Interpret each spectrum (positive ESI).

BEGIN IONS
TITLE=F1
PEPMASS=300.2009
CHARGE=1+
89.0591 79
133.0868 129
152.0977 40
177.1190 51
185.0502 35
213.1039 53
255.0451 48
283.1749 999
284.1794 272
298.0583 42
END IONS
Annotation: Composition C12H30NO7+; not identified further. Another ion of the same compound would help confirm this. Observed at 2.1 min.
Peak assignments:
- 283.1749 = C12H27O7+ (loss of NH3)
- 133.0868 = C6H13O3+ (loss of C6H17NO4)
- 89.0591 = C4H9O2+

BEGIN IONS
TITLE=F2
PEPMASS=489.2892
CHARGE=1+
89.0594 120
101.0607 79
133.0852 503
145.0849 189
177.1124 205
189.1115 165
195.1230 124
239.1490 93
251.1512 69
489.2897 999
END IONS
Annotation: Ion C21H45O12+, likely [M+H]+ of C21H44O12; structure open. Observed at 2.6 min.
Peak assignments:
- 489.2897 = C21H45O12+ (precursor)
- 251.1512 = C11H23O6+
- 239.1490 = C10H23O6+
- 195.1230 = C8H19O5+
- 189.1115 = C9H17O4+
- 177.1124 = C8H17O4+
- 145.0849 = C7H13O3+
- 133.0852 = C6H13O3+
- 101.0607 = C5H9O2+
- 89.0594 = C4H9O2+

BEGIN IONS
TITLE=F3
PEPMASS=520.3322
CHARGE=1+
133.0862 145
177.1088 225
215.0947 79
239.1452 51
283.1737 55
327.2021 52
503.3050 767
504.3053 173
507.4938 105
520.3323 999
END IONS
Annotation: Composition C22H50NO12+; not identified further. Another ion of the same compound would help confirm this. Observed at 2.8 min.
Peak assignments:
- 520.3323 = C22H50NO12+ (precursor)
- 504.3053 = C21H46NO12+ (loss of CH4)
- 503.3050 = C22H47O12+ (loss of NH3)
- 327.2021 = C14H31O8+ (loss of C8H19NO4)
- 283.1737 = C12H27O7+
- 239.1452 = C17H19O+
- 133.0862 = C6H13O3+

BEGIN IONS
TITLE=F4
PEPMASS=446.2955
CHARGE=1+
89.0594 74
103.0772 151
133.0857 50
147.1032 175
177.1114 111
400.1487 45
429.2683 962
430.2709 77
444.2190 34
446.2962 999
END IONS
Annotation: Ion C19H44NO10+, likely [M+NH4]+ of C19H40O10; structure open. Observed at 2.9 min.
Peak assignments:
- 446.2962 = C19H44NO10+ (precursor)
- 429.2683 = C19H41O10+ (loss of NH3)
- 177.1114 = C8H17O4+
- 147.1032 = C7H15O3+
- 133.0857 = C6H13O3+
- 103.0772 = C5H11O2+
- 89.0594 = C4H9O2+
Ranked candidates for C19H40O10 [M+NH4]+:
- nonaethylene glycol monomethyl ether, COCCOCCOCCOCCOCCOCCOCCOCCOCCO (51%)
- CC(CO)OCCOCCOCCOCCOCCOCCOCCOCCO (in silico) (3%)
- something else (46%)

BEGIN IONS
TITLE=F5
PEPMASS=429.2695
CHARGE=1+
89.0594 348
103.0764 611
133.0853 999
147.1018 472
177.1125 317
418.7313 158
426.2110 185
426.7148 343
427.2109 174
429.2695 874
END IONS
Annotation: Composition C19H41O10+; not identified further. Observed at 2.9 min.
Peak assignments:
- 429.2695 = C19H41O10+ (precursor)
- 177.1125 = C8H17O4+
- 147.1018 = C7H15O3+
- 133.0853 = C6H13O3+
- 103.0764 = C5H11O2+
- 89.0594 = C4H9O2+

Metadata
Organism or sample type: Homo sapiens
Acquired on: maXis
Study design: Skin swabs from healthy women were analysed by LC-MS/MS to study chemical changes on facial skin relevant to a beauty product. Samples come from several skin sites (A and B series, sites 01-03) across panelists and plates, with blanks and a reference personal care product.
Method: C18 reverse phase, ESI positive, maXis
Clinical group: healthy
Extract: ethanol-water 1:1
Material: facial skin swab
Study: Shiseido skin samples
MassIVE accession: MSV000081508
